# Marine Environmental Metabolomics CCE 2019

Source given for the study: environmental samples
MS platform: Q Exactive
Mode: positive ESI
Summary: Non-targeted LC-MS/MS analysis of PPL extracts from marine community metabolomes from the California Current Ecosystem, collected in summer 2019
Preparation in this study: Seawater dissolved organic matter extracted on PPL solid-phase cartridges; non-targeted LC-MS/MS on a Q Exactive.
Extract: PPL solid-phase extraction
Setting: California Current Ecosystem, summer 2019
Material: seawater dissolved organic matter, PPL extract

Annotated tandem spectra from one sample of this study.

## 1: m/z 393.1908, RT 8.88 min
Mz:107.086 | rel:41 | id:C8H11+ / Mz:109.065 | rel:45 | id:C7H9O+ / Mz:119.086 | rel:51 | id:C9H11+ / Mz:133.101 | rel:49 | id:C10H13+ / Mz:145.101 | rel:41 | id:C11H13+ / Mz:147.080 | rel:39 | id:C10H11O+ / Mz:157.101 | rel:43 | id:C12H13+ / Mz:159.080 | rel:38 | id:C11H11O+ / Mz:161.096 | rel:39 | id:C11H13O+ / Mz:171.117 | rel:59 | id:C13H15+ / Mz:173.096 | rel:76 | id:C12H13O+ / Mz:175.076 | rel:49 | id:C11H11O2+ / Mz:185.096 | rel:40 | id:C13H13O+ / Mz:199.112 | rel:43 | id:C14H15O+ / Mz:213.091 | rel:42 | id:C14H13O2+ / Mz:213.127 | rel:64 | id:C15H17O+ / Mz:223.114 | rel:42 / Mz:227.107 | rel:59 | id:C15H15O2+ / Mz:227.143 | rel:45 | id:C16H19O+ / Mz:237.128 | rel:41 / Mz:241.122 | rel:77 | id:C16H17O2+ / Mz:245.117 | rel:42 | id:C15H17O3+ / Mz:255.138 | rel:83 | id:C17H19O2+ / Mz:259.133 | rel:51 | id:C16H19O3+ / Mz:269.117 | rel:45 / Mz:269.152 | rel:42 / Mz:273.149 | rel:54 | id:C17H21O3+ / Mz:283.133 | rel:79 | id:C18H19O3+ / Mz:297.148 | rel:45 | id:C19H21O3+ (C2H8O4 lost) / Mz:301.143 | rel:100 | id:C18H21O4+ (C3H8O3 lost) / Mz:315.159 | rel:85 | id:C19H23O4+ (C2H6O3 lost) / Mz:329.138 | rel:43 / Mz:333.170 | rel:58 | id:C19H25O5+ (C2H4O2 lost) / Mz:343.154 | rel:51 | id:C20H23O5+ (CH6O2 lost) / Mz:361.165 | rel:77 | id:C20H25O6+ (CH4O lost) / Mz:393.191 | rel:83 | id:precursor
What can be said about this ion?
Composition C21H29O7+; not identified further. (p = 1.00)

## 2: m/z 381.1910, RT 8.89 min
Mz:93.071 | rel:33 | id:C7H9+ / Mz:105.070 | rel:32 | id:C8H9+ / Mz:119.086 | rel:33 | id:C9H11+ / Mz:121.028 | rel:40 | id:C7H5O2+ / Mz:157.101 | rel:34 | id:C12H13+ / Mz:159.117 | rel:34 | id:C12H15+ / Mz:171.117 | rel:37 | id:C13H15+ / Mz:173.096 | rel:47 | id:C12H13O+ / Mz:187.112 | rel:51 | id:C13H15O+ / Mz:197.097 | rel:33 | id:C14H13O+ / Mz:197.133 | rel:32 | id:C15H17+ / Mz:201.091 | rel:42 | id:C13H13O2+ / Mz:201.128 | rel:47 | id:C14H17O+ / Mz:211.112 | rel:34 / Mz:215.107 | rel:61 | id:C14H15O2+ / Mz:225.128 | rel:36 / Mz:229.087 | rel:36 / Mz:229.122 | rel:75 | id:C15H17O2+ / Mz:243.102 | rel:50 / Mz:243.138 | rel:61 | id:C16H19O2+ / Mz:247.132 | rel:44 / Mz:257.118 | rel:72 / Mz:257.153 | rel:33 / Mz:261.111 | rel:33 / Mz:261.149 | rel:39 | id:C16H21O3+ / Mz:271.133 | rel:68 | id:C17H19O3+ / Mz:275.128 | rel:100 | id:C16H19O4+ / Mz:285.114 | rel:33 / Mz:285.147 | rel:32 / Mz:289.108 | rel:37 / Mz:289.144 | rel:75 | id:C17H21O4+ (C3H8O3 lost) / Mz:303.160 | rel:62 | id:C18H23O4+ (C2H6O3 lost) / Mz:317.139 | rel:61 | id:C18H21O5+ (C2H8O2 lost) / Mz:321.171 | rel:33 | id:C18H25O5+ (C2H4O2 lost) / Mz:331.155 | rel:34 | id:C19H23O5+ (CH6O2 lost) / Mz:349.165 | rel:67 | id:C19H25O6+ (CH4O lost)
What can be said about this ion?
Ion C20H29O7+, likely [M+H]+ of C20H28O7; structure open. (p = 0.93)

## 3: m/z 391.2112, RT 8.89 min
Mz:107.086 | rel:4 | id:C8H11+ / Mz:115.076 | rel:8 | id:C6H11O2+ / Mz:119.086 | rel:4 / Mz:135.081 | rel:5 | id:C9H11O+ / Mz:143.070 | rel:5 | id:C7H11O3+ / Mz:145.101 | rel:4 | id:C11H13+ / Mz:149.023 | rel:43 | id:C8H5O3+ / Mz:149.096 | rel:6 | id:C10H13O+ / Mz:157.101 | rel:4 / Mz:161.096 | rel:7 | id:C11H13O+ / Mz:173.096 | rel:100 | id:C12H13O+ / Mz:197.096 | rel:4 | id:C14H13O+ / Mz:199.112 | rel:4 | id:C14H15O+ / Mz:201.091 | rel:5 | id:C13H13O2+ / Mz:211.112 | rel:6 | id:C15H15O+ / Mz:225.127 | rel:5 | id:C16H17O+ / Mz:239.106 | rel:4 / Mz:239.143 | rel:5 | id:C17H19O+ / Mz:253.123 | rel:5 / Mz:253.158 | rel:4 / Mz:267.138 | rel:4 / Mz:271.133 | rel:5 | id:C17H19O3+ / Mz:281.154 | rel:11 | id:C19H21O2+ / Mz:285.149 | rel:4 | id:C18H21O3+ / Mz:299.128 | rel:5 / Mz:299.164 | rel:22 | id:C19H23O3+ (C3H8O3 lost) / Mz:309.149 | rel:7 | id:C20H21O3+ (C2H10O3 lost) / Mz:313.143 | rel:5 | id:C19H21O4+ (C3H10O2 lost) / Mz:313.180 | rel:4 | id:C20H25O3+ (C2H6O3 lost) / Mz:327.159 | rel:12 | id:C20H23O4+ (C2H8O2 lost) / Mz:331.154 | rel:5 | id:C19H23O5+ (C3H8O lost) / Mz:341.175 | rel:5 | id:C21H25O4+ (CH6O2 lost) / Mz:350.230 | rel:5 / Mz:359.148 | rel:4 / Mz:373.202 | rel:4 / Mz:391.215 | rel:5 | id:precursor
What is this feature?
Composition C22H31O6+; not identified further. (p = 0.99)

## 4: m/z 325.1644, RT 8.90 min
Mz:81.071 | rel:3 / Mz:105.070 | rel:3 / Mz:109.065 | rel:3 / Mz:119.086 | rel:4 / Mz:121.101 | rel:4 / Mz:133.101 | rel:4 / Mz:145.101 | rel:5 | id:C11H13+ / Mz:151.075 | rel:9 | id:C9H11O2+ / Mz:154.063 | rel:4 / Mz:159.081 | rel:3 / Mz:159.117 | rel:6 | id:C12H15+ / Mz:169.086 | rel:6 | id:C9H13O3+ / Mz:173.096 | rel:6 | id:C12H13O+ / Mz:187.112 | rel:8 | id:C13H15O+ / Mz:191.107 | rel:4 | id:C12H15O2+ / Mz:197.081 | rel:100 | id:C10H13O4+ / Mz:201.091 | rel:3 / Mz:205.086 | rel:3 / Mz:205.122 | rel:7 | id:C13H17O2+ / Mz:215.107 | rel:22 | id:C14H15O2+ / Mz:219.138 | rel:5 | id:C14H19O2+ / Mz:233.083 | rel:4 / Mz:233.117 | rel:34 | id:C14H17O3+ (C3H8O3 lost) / Mz:247.133 | rel:7 | id:C15H19O3+ (C2H6O3 lost) / Mz:261.112 | rel:8 | id:C15H17O4+ (C2H8O2 lost) / Mz:265.143 | rel:6 | id:C15H21O4+ (C2H4O2 lost) / Mz:275.128 | rel:5 | id:C16H19O4+ (CH6O2 lost) / Mz:293.138 | rel:36 | id:C16H21O5+ (CH4O lost)
What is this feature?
Ion C17H25O6+, likely [M+H]+ of C17H24O6; structure open. (p = 0.96).
Structure candidates for C17H24O6 [M+H]+, most likely first: 12% COC(=O)CCC(C)=CCc1c(C)c(O)c(OC)c(OC)c1O; 88% none of these

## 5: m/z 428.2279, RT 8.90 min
Mz:145.101 | rel:26 | id:C11H13+ / Mz:163.075 | rel:24 | id:C10H11O2+ / Mz:171.117 | rel:23 | id:C13H15+ / Mz:199.112 | rel:28 | id:C14H15O+ / Mz:213.127 | rel:32 | id:C15H17O+ / Mz:217.122 | rel:25 | id:C14H17O2+ / Mz:227.107 | rel:31 | id:C15H15O2+ / Mz:231.101 | rel:27 / Mz:231.138 | rel:31 | id:C15H19O2+ / Mz:241.122 | rel:45 / Mz:245.118 | rel:29 / Mz:255.138 | rel:28 / Mz:259.133 | rel:48 / Mz:269.117 | rel:28 / Mz:273.113 | rel:26 / Mz:273.149 | rel:55 / Mz:283.133 | rel:25 | id:C18H19O3+ / Mz:287.128 | rel:43 / Mz:291.123 | rel:26 / Mz:291.159 | rel:23 | id:C17H23O4+ / Mz:301.144 | rel:68 | id:C18H21O4+ / Mz:305.138 | rel:24 / Mz:315.160 | rel:28 | id:C19H23O4+ / Mz:319.117 | rel:30 / Mz:319.154 | rel:60 | id:C18H23O5+ / Mz:329.139 | rel:34 | id:C19H21O5+ (C2H13NO3 lost) / Mz:333.170 | rel:66 | id:C19H25O5+ (C2H9NO3 lost) / Mz:343.154 | rel:22 | id:C20H23O5+ (CH11NO3 lost) / Mz:347.149 | rel:60 | id:C19H23O6+ (C2H11NO2 lost) / Mz:351.143 | rel:27 / Mz:351.182 | rel:34 | id:C19H27O6+ (C2H7NO2 lost) / Mz:361.164 | rel:69 | id:C20H25O6+ (CH9NO2 lost) / Mz:379.136 | rel:39 / Mz:379.175 | rel:100 | id:C20H27O7+ (CH7NO lost) / Mz:393.191 | rel:39 | id:C21H29O7+ (H2O + NH3 lost) / Mz:411.207 | rel:28
Annotation?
Ion C21H34NO8+, likely [M+NH4]+ of C21H30O8; structure open. (p = 0.99)

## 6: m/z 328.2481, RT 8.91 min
Mz:81.071 | rel:5 / Mz:95.086 | rel:5 / Mz:98.060 | rel:3 / Mz:98.097 | rel:3 / Mz:99.081 | rel:4 / Mz:123.081 | rel:4 | id:C8H11O+ / Mz:140.107 | rel:29 | id:C8H14NO+ / Mz:141.091 | rel:5 / Mz:158.118 | rel:100 | id:C8H16NO2+ / Mz:176.128 | rel:42 | id:C8H18NO3+ / Mz:310.238 | rel:12 | id:C18H32NO3+ (H2O lost) / Mz:328.248 | rel:33 | id:precursor
Best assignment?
[M+H]+ of C18H33NO4; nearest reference CC(C)CC1NC(=O)CCCCCCCC(C)OC(=O)CC1O, or a close isomer.

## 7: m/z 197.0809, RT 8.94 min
Mz:79.055 | rel:7 | id:C6H7+ / Mz:81.071 | rel:10 | id:C6H9+ / Mz:91.055 | rel:8 | id:C7H7+ / Mz:93.070 | rel:12 | id:C7H9+ / Mz:95.050 | rel:9 | id:C6H7O+ / Mz:95.086 | rel:21 | id:C7H11+ / Mz:105.070 | rel:8 | id:C8H9+ (C2H4O4 lost) / Mz:107.086 | rel:13 | id:C8H11+ (C2H2O4 lost) / Mz:109.065 | rel:14 | id:C7H9O+ (C3H4O3 lost) / Mz:109.102 | rel:18 | id:C8H13+ (C2O4 lost) / Mz:111.044 | rel:5 | id:C6H7O2+ (C4H6O2 lost) / Mz:119.086 | rel:13 | id:C9H11+ (CH2O4 lost) / Mz:121.065 | rel:4 | id:C8H9O+ (C2H4O3 lost) / Mz:121.101 | rel:5 / Mz:123.081 | rel:20 | id:C8H11O+ (C2H2O3 lost) / Mz:123.117 | rel:8 / Mz:133.101 | rel:10 / Mz:135.117 | rel:12 / Mz:136.052 | rel:9 | id:C8H8O2+• / Mz:137.060 | rel:17 | id:C8H9O2+ (C2H4O2 lost) / Mz:137.096 | rel:24 / Mz:147.081 | rel:3 / Mz:147.117 | rel:6 / Mz:151.075 | rel:41 | id:C9H11O2+ (CH2O2 lost) / Mz:151.112 | rel:5 / Mz:154.062 | rel:41 | id:C8H10O3+• / Mz:161.096 | rel:8 / Mz:164.047 | rel:4 | id:C9H8O3+• / Mz:165.091 | rel:9 / Mz:165.127 | rel:4 / Mz:169.086 | rel:28 | id:C9H13O3+ (CO lost) / Mz:169.101 | rel:6 / Mz:179.107 | rel:23 / Mz:182.057 | rel:23 | id:C9H10O4+• / Mz:182.109 | rel:4 / Mz:197.081 | rel:100 | id:precursor
Best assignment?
Composition C10H13O4+; not identified further. (p = 1.00)

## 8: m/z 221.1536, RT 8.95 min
Mz:91.055 | rel:5 | id:C7H7+ / Mz:105.070 | rel:12 | id:C8H9+ / Mz:107.086 | rel:6 | id:C8H11+ / Mz:119.086 | rel:15 | id:C9H11+ / Mz:121.101 | rel:57 | id:C9H13+ / Mz:123.081 | rel:36 | id:C8H11O+ (C6H10O lost) / Mz:131.086 | rel:7 | id:C10H11+ (C4H10O2 lost) / Mz:133.065 | rel:3 / Mz:133.101 | rel:9 | id:C10H13+ (C4H8O2 lost) / Mz:135.081 | rel:7 | id:C9H11O+ (C5H10O lost) / Mz:145.101 | rel:8 | id:C11H13+ (C3H8O2 lost) / Mz:147.081 | rel:7 | id:C10H11O+ (C4H10O lost) / Mz:147.117 | rel:100 | id:C11H15+ (C3H6O2 lost) / Mz:161.096 | rel:16 | id:C11H13O+ (C3H8O lost) / Mz:161.133 | rel:8 | id:C12H17+ (C2H4O2 lost) / Mz:163.112 | rel:61 | id:C11H15O+ (C3H6O lost) / Mz:165.055 | rel:4 / Mz:165.091 | rel:43 | id:C10H13O2+ (C4H8 lost) / Mz:171.117 | rel:5 | id:C13H15+ (CH6O2 lost) / Mz:174.104 | rel:6 / Mz:175.112 | rel:4 / Mz:179.107 | rel:4 / Mz:189.092 | rel:5 / Mz:189.127 | rel:72 | id:C13H17O+ (CH4O lost) / Mz:203.108 | rel:3 / Mz:203.143 | rel:4 / Mz:221.154 | rel:83 | id:precursor
What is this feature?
Composition C14H21O2+; not identified further. (p = 1.00)

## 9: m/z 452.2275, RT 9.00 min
Mz:93.070 | rel:30 | id:C7H9+ / Mz:95.050 | rel:27 | id:C6H7O+ / Mz:101.060 | rel:40 | id:C5H9O2+ / Mz:107.086 | rel:35 | id:C8H11+ / Mz:109.065 | rel:27 | id:C7H9O+ / Mz:114.092 | rel:27 / Mz:119.086 | rel:31 | id:C9H11+ / Mz:132.102 | rel:33 / Mz:133.102 | rel:27 | id:C10H13+ / Mz:143.085 | rel:31 | id:C11H11+ / Mz:145.134 | rel:32 / Mz:157.101 | rel:28 | id:C12H13+ / Mz:171.117 | rel:29 | id:C13H15+ / Mz:255.138 | rel:36 | id:C17H19O2+ / Mz:269.119 | rel:27 / Mz:269.152 | rel:28 / Mz:279.139 | rel:29 / Mz:283.134 | rel:38 / Mz:297.149 | rel:51 / Mz:311.128 | rel:38 / Mz:311.165 | rel:28 | id:C20H23O3+ / Mz:315.160 | rel:29 | id:C19H23O4+ / Mz:317.139 | rel:40 | id:C18H21O5+ / Mz:325.144 | rel:54 | id:C20H21O4+ / Mz:329.176 | rel:43 | id:C20H25O4+ / Mz:339.159 | rel:32 | id:C21H23O4+ / Mz:343.155 | rel:58 | id:C20H23O5+ / Mz:349.166 | rel:38 | id:C19H25O6+ / Mz:357.170 | rel:65 | id:C21H25O5+ (C2H9NO3 lost) / Mz:371.147 | rel:38 / Mz:375.181 | rel:48 | id:C21H27O6+ (C2H7NO2 lost) / Mz:385.163 | rel:66 / Mz:389.196 | rel:62 | id:C22H29O6+ (CH5NO2 lost) / Mz:403.175 | rel:100 | id:C22H27O7+ (CH7NO lost) / Mz:417.187 | rel:49 / Mz:435.201 | rel:39 | id:C23H31O8+ (NH3 lost)
Annotation?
Composition C23H34NO8+; not identified further. Class: Prenol lipids. (p = 1.00)

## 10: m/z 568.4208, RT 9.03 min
Mz:81.071 | rel:2 | id:C6H9+ / Mz:93.070 | rel:2 | id:C7H9+ / Mz:95.086 | rel:8 | id:C7H11+ / Mz:105.070 | rel:2 | id:C8H9+ / Mz:107.086 | rel:3 | id:C8H11+ / Mz:109.102 | rel:2 | id:C8H13+ / Mz:110.097 | rel:4 | id:C7H12N+ / Mz:111.081 | rel:2 | id:C7H11O+ / Mz:112.076 | rel:1 | id:C6H10NO+ / Mz:116.071 | rel:4 | id:C5H10NO2+ / Mz:119.086 | rel:3 | id:C9H11+ / Mz:121.101 | rel:2 | id:C9H13+ / Mz:123.081 | rel:2 | id:C8H11O+ / Mz:124.112 | rel:2 | id:C8H14N+ / Mz:133.101 | rel:3 | id:C10H13+ / Mz:135.117 | rel:1 | id:C10H15+ / Mz:138.091 | rel:3 | id:C8H12NO+ / Mz:147.117 | rel:3 | id:C11H15+ / Mz:159.117 | rel:1 | id:C12H15+ / Mz:170.118 | rel:13 | id:C9H16NO2+ / Mz:175.148 | rel:1 | id:C13H19+ / Mz:210.150 | rel:2 | id:C12H20NO2+ / Mz:212.165 | rel:1 | id:C12H22NO2+ / Mz:220.170 | rel:2 | id:C14H22NO+ / Mz:224.165 | rel:2 | id:C13H22NO2+ / Mz:238.180 | rel:5 | id:C14H24NO2+ / Mz:280.227 | rel:2 | id:C17H30NO2+ / Mz:298.237 | rel:2 | id:C17H32NO3+ / Mz:308.222 | rel:5 | id:C18H30NO3+ / Mz:326.233 | rel:7 | id:C18H32NO4+ / Mz:444.348 | rel:4 / Mz:462.358 | rel:4 | id:C28H48NO4+ / Mz:480.368 | rel:2 | id:C28H50NO5+ (C4H8O2 lost) / Mz:532.400 | rel:9 | id:C32H54NO5+ (2 H2O lost) / Mz:550.410 | rel:27 | id:C32H56NO6+ (H2O lost) / Mz:568.421 | rel:100 | id:precursor
Identity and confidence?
Composition C32H58NO7+; not identified further. (p = 0.99)

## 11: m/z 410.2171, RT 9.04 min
Mz:81.071 | rel:43 | id:C6H9+ / Mz:109.065 | rel:39 | id:C7H9O+ / Mz:119.086 | rel:95 | id:C9H11+ / Mz:137.060 | rel:47 | id:C8H9O2+ / Mz:145.101 | rel:33 | id:C11H13+ / Mz:171.117 | rel:49 | id:C13H15+ / Mz:179.107 | rel:93 | id:C11H15O2+ / Mz:197.081 | rel:79 | id:C10H13O4+ / Mz:199.112 | rel:60 | id:C14H15O+ / Mz:203.107 | rel:34 | id:C13H15O2+ / Mz:213.128 | rel:33 | id:C15H17O+ / Mz:217.123 | rel:45 | id:C14H17O2+ / Mz:227.108 | rel:54 / Mz:227.143 | rel:34 | id:C16H19O+ / Mz:231.138 | rel:51 | id:C15H19O2+ / Mz:241.122 | rel:35 / Mz:245.117 | rel:47 | id:C15H17O3+ / Mz:255.138 | rel:55 / Mz:259.133 | rel:45 | id:C16H19O3+ / Mz:273.149 | rel:47 | id:C17H21O3+ / Mz:277.143 | rel:93 | id:C16H21O4+ / Mz:283.133 | rel:59 | id:C18H19O3+ / Mz:287.128 | rel:34 / Mz:287.165 | rel:50 | id:C18H23O3+ / Mz:297.149 | rel:33 | id:C19H21O3+ / Mz:301.144 | rel:63 | id:C18H21O4+ / Mz:305.139 | rel:33 | id:C17H21O5+ / Mz:315.159 | rel:100 | id:C19H23O4+ (C2H9NO3 lost) / Mz:329.139 | rel:39 | id:C19H21O5+ (C2H11NO2 lost) / Mz:333.170 | rel:97 | id:C19H25O5+ (C2H7NO2 lost) / Mz:343.154 | rel:71 | id:C20H23O5+ (CH9NO2 lost) / Mz:347.186 | rel:40 | id:C20H27O5+ (CH5NO2 lost) / Mz:361.165 | rel:99 | id:C20H25O6+ (CH7NO lost) / Mz:365.196 | rel:40 | id:C20H29O6+ (CH3NO lost) / Mz:375.180 | rel:55 | id:C21H27O6+ (H2O + NH3 lost) / Mz:393.191 | rel:84 | id:C21H29O7+ (NH3 lost)
What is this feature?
Ion C21H32NO7+, likely [M+NH4]+ of C21H28O7; structure open. (p = 0.99)

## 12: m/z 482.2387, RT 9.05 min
Mz:81.071 | rel:7 | id:C6H9+ / Mz:93.071 | rel:8 | id:C7H9+ / Mz:95.050 | rel:7 | id:C6H7O+ / Mz:95.086 | rel:7 | id:C7H11+ / Mz:105.070 | rel:7 | id:C8H9+ / Mz:107.086 | rel:8 | id:C8H11+ / Mz:109.065 | rel:7 | id:C7H9O+ / Mz:119.086 | rel:9 | id:C9H11+ / Mz:135.080 | rel:7 | id:C9H11O+ / Mz:145.101 | rel:11 | id:C11H13+ / Mz:157.101 | rel:7 | id:C12H13+ / Mz:159.117 | rel:8 | id:C12H15+ / Mz:192.138 | rel:16 | id:C12H18NO+ / Mz:267.138 | rel:7 / Mz:285.149 | rel:7 | id:C18H21O3+ / Mz:295.133 | rel:8 / Mz:309.149 | rel:7 / Mz:313.144 | rel:10 / Mz:323.129 | rel:7 / Mz:327.160 | rel:9 / Mz:341.139 | rel:8 / Mz:355.155 | rel:13 | id:C21H23O5+ / Mz:373.166 | rel:11 | id:C21H25O6+ / Mz:383.148 | rel:7 / Mz:387.181 | rel:14 | id:C22H27O6+ (C2H9NO3 lost) / Mz:401.157 | rel:9 / Mz:405.194 | rel:8 / Mz:415.172 | rel:12 / Mz:426.254 | rel:9 / Mz:428.256 | rel:9 / Mz:433.188 | rel:20 | id:C23H29O8+ (CH7NO lost) / Mz:444.267 | rel:10 / Mz:446.267 | rel:11 / Mz:447.195 | rel:11 / Mz:465.211 | rel:9 / Mz:482.241 | rel:100 | id:precursor
Which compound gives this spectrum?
Composition C24H36NO9+; not identified further. (p = 0.91)
